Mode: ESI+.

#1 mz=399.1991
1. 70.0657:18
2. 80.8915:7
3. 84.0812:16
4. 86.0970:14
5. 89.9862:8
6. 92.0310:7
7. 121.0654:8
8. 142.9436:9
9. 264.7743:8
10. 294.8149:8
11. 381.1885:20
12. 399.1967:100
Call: Unknown. Retention time: 2.4 min.

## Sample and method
Sample origin: Rattus norvegicus
Mass spectrometer: Q Exactive
Study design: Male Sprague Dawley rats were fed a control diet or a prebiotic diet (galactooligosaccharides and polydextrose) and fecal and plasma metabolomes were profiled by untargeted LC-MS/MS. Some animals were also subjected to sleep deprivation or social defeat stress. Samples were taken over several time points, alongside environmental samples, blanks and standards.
Sample metadata: extract: methanol-water methanol-water (1:1); treatment: prebiotic diet (GOS and polydextrose); latitude and longitude as deposited: 42.06 N, 87.67 W; strain: Sprague Dawley; material: feces; time: time point 2; method: C18 reverse phase, positive mode, Q Exactive
Data set: ONR Primary - Stool and Plasma
